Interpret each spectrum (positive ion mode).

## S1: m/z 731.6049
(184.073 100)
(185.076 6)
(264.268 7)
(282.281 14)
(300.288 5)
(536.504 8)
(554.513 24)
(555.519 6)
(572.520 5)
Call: Lipid: SM 36:1;O2 (C41H83N2O6P, [M+H]+). Only the total of carbons and double bonds is known. Retention time: 9.2 min.
Annotated peaks: 184.073 = C5H15NO4P+; 264.268 = C18H34N+; 536.504 = C34H66NO3+ (C7H18NO3P lost)

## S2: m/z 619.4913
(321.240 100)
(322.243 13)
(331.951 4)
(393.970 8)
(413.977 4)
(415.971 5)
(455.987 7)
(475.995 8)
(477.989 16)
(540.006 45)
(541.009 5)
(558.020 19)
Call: Composition C36H68NaO6+; not identified further. Retention time: 7.3 min.
Annotated peaks: 321.240 = C18H34NaO3+

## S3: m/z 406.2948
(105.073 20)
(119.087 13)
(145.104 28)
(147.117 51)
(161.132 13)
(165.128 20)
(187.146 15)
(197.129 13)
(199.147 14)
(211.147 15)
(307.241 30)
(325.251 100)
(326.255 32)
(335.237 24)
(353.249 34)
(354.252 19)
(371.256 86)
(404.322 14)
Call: Ion C24H40NO4+, likely [M+NH4]+ of C24H36O4; structure open. Likely class: Steroids and steroid derivatives. Retention time: 5.7 min.
Annotated peaks: 147.117 = C11H15+; 161.132 = C12H17+; 307.241 = C23H31+ (CH9NO4 lost); 325.251 = C23H33O+ (CH7NO3 lost); 335.237 = C24H31O+ (H9NO3 lost); 353.249 = C24H33O2+ (2 H2O + NH3 lost); 371.256 = C24H35O3+ (H2O + NH3 lost)
Candidates for C24H36O4 [M+NH4]+, with the chance of each: 3,12-Diketocholanic acid, CC(CCC(=O)O)C1CCC2C3CCC4CC(=O)CCC4(C)C3CC(=O)C12C: 47%; 3alpha-Hydroxy-12-oxo-5beta-chol-6-en-24-oic Acid, CC(CCC(=O)O)C1CCC2C3C=CC4CC(O)CCC4(C)C3CC(=O)C12C: 8%; 9(11),(5beta)-Cholenic acid-3alpha-ol-12-one, CC(CCC(=O)O)C1CCC2C3CCC4CC(O)CCC4(C)C3=CC(=O)C12C: 6%; CC(CCC(=O)O)C1CCC2C3CCC4CCCC(=O)C4(C)C3CC(=O)C12C: 3%; other: 36%

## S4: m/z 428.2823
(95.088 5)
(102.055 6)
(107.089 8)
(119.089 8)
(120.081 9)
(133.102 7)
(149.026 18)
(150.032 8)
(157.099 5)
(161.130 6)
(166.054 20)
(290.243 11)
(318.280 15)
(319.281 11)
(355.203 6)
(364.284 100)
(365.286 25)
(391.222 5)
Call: Ion C23H42NO4S+, likely [M+H]+ of C23H41NO4S; structure open. Likely class: Carboxylic acids and derivatives. Retention time: 6.7 min.
Annotated peaks: 102.055 = C4H8NO2+; 119.089 = C6H15S+; 120.081 = C8H10N+; 149.026 = C5H9O3S+; 364.284 = C22H38NO3+ (CH4OS lost)

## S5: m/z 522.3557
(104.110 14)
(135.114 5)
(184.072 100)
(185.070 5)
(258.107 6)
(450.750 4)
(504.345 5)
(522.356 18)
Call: Composition C26H53NO7P+; not identified further. Likely class: Glycerophospholipids. Retention time: 6.7 min.
Annotated peaks: 184.072 = C9H12O4+•; 504.345 = C26H51NO6P+ (H2O lost); 522.356 = precursor

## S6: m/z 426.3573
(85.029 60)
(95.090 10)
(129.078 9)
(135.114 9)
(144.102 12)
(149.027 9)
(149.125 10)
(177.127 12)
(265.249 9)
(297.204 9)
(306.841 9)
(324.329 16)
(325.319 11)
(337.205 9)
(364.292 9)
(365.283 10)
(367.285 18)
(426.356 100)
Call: Level 3: CAR 18:1 | C25H47NO4 | [M+H]+. The chain is known only by its carbons and double bonds. Retention time: 6.8 min.
Annotated peaks: 144.102 = C7H14NO2+; 177.127 = C12H17O+; 297.204 = C17H29O4+ (C8H19N lost); 367.285 = C22H39O4+ (C3H9N lost); 426.356 = precursor

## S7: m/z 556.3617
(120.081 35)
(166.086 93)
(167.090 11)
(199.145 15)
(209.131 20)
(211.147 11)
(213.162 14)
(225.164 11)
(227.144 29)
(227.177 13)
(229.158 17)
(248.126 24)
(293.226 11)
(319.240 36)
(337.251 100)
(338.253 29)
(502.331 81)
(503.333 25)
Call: Putatively Phe-CA (C33H49NO6, [M+H]+): CC(CCC(=O)NC(Cc1ccccc1)C(=O)O)C1CCC2C3C(O)CC4CC(O)CCC4(C)C3CC(O)C12C Regioisomers cannot be ruled out by MS2. Retention time: 5.6 min.
Annotated peaks: 120.081 = C8H10N+ phenylalanine immonium; 166.086 = C9H12NO2+ from *NC(Cc1ccccc1)C(=O)O; 225.164 = C17H21+; 227.144 = C16H19O+; 229.158 = C16H21O+; 293.226 = C22H29+; 319.240 = C24H31+; 337.251 = C24H33O+; 502.331 = C33H44NO3+ (3 H2O lost)

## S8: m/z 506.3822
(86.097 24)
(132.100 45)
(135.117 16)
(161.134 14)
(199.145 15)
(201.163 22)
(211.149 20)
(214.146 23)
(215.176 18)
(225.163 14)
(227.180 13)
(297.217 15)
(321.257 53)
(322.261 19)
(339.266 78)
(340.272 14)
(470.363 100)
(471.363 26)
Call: Putatively Ile-DCA (C30H51NO5, [M+H]+): CCC(C)C(NC(=O)CCC(C)C1CCC2C3CCC4CC(O)CCC4(C)C3CC(O)C12C)C(=O)O The isomer Leucine conjugated chenodeoxycholic acid (CC(C)CC(NC(=O)CCC(C)C1CCC2C3C(O)CC4CC(O)CCC4(C)C3CCC12C)C(=O)O) fits about as well. Retention time: 6.2 min.
Annotated peaks: 86.097 = C5H12N+; 135.117 = C10H15+; 211.149 = C16H19+; 225.163 = C17H21+; 227.180 = C17H23+; 470.363 = C30H48NO3+ (2 H2O lost)

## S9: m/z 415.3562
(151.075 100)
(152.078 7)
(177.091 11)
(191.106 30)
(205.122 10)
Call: Tentative composition C28H47O2+. Likely class: Prenol lipids. Retention time: 8.5 min.
Annotated peaks: 151.075 = C9H11O2+; 177.091 = C11H13O2+; 191.106 = C12H15O2+; 205.122 = C13H17O2+

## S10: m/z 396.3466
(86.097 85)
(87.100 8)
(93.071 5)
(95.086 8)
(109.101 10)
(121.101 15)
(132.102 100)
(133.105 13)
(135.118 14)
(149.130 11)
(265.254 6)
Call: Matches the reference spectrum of FA 18:1 amide of leucine: C24H45NO3, ion [M+H]+. (N-acyl amide). Retention time: 8.3 min.
Annotated peaks: 95.086 = C7H11+; 109.101 = C8H13+; 121.101 = C9H13+; 132.102 = C6H14NO2+

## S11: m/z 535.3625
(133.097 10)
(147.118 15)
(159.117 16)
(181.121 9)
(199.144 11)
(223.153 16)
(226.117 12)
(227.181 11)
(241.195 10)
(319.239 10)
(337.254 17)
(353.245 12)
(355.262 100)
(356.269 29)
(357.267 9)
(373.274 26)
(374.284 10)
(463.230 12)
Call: Composition C31H51O7+; not identified further. Retention time: 5.9 min.
Annotated peaks: 159.117 = C12H15+; 223.153 = C10H23O5+; 241.195 = C18H25+; 355.262 = C24H35O2+ (C7H16O5 lost); 356.269 = C24H36O2+•; 373.274 = C24H37O3+ (C7H14O4 lost)

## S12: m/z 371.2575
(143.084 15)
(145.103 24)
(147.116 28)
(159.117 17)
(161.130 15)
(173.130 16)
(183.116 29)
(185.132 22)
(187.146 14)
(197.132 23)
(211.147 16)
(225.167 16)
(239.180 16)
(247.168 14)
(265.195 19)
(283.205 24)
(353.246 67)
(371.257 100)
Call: Composition C24H35O3+; not identified further. Likely class: Steroids and steroid derivatives. Retention time: 5.2 min.
Annotated peaks: 147.116 = C11H15+; 159.117 = C12H15+; 183.116 = C14H15+ (C10H20O3 lost); 185.132 = C14H17+ (C10H18O3 lost); 197.132 = C15H17+ (C9H18O3 lost); 211.147 = C16H19+ (C8H16O3 lost); 239.180 = C18H23+ (C6H12O3 lost); 247.168 = C16H23O2+ (C8H12O lost); 265.195 = C20H25+ (C4H10O3 lost); 283.205 = C20H27O+ (C4H8O2 lost); 353.246 = C24H33O2+ (H2O lost); 371.257 = precursor

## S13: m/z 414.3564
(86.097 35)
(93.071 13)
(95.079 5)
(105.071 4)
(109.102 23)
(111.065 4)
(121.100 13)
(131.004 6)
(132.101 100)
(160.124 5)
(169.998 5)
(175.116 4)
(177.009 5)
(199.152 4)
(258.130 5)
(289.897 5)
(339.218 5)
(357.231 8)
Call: Composition C24H48NO4+; not identified further. Likely class: Carboxylic acids and derivatives. Retention time: 7.2 min.
Annotated peaks: 86.097 = C5H12N+; 109.102 = C8H13+; 121.100 = C9H13+; 132.101 = C6H14NO2+

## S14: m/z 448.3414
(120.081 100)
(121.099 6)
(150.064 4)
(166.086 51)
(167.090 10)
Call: Composition C27H46NO4+; not identified further. Likely class: Carboxylic acids and derivatives. Retention time: 7.2 min.
Annotated peaks: 120.081 = C8H10N+; 166.086 = C9H12NO2+

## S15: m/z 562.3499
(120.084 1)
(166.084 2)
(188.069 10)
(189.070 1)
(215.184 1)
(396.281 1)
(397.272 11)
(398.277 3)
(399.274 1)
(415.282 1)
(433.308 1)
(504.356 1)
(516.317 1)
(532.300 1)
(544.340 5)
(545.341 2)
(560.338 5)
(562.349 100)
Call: [M+Na]+ of C33H49NO5: Phe-DCA, CC(CCC(=O)NC(Cc1ccccc1)C(=O)O)C1CCC2C3CCC4CC(O)CCC4(C)C3CC(O)C12C, or an isomer much like it. Likely class: Steroids and steroid derivatives. Retention time: 6.3 min.
Annotated peaks: 166.084 = C7H13NNaO2+; 188.069 = C9H11NNaO2+; 415.282 = C24H40NaO4+ (C9H9NO lost); 433.308 = C28H42NaO2+ (C5H7NO3 lost); 504.356 = C32H49NaO3+•; 532.300 = C31H43NNaO5+ (C2H6 lost); 544.340 = C33H47NNaO4+ (H2O lost); 562.349 = precursor
Candidates for C33H49NO5 [M+Na]+, with the chance of each: Phe-DCA, CC(CCC(=O)NC(Cc1ccccc1)C(=O)O)C1CCC2C3CCC4CC(O)CCC4(C)C3CC(O)C12C: 17%; Phenylalanine conjugated chenodeoxycholic acid, CC(CCC(=O)NC(Cc1ccccc1)C(=O)O)C1CCC2C3C(O)CC4CC(O)CCC4(C)C3CCC12C: 4%; CC(CCC(=O)NC(Cc1ccccc1)C(=O)O)C1CCC2C3C(O)CC4CCCCC4(C)C3CC(O)C12C (in silico): 4%; other: 75%

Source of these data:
Source: Mus musculus
Instrument: impact
Extract: methanol-water (1:1)
Method: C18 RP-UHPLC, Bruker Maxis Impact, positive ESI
Material: caecum tissue
Health: healthy
Dataset: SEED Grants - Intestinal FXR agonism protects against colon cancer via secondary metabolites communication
Keywords: SEED Grants, Mouse, GNPS, Metabolomics
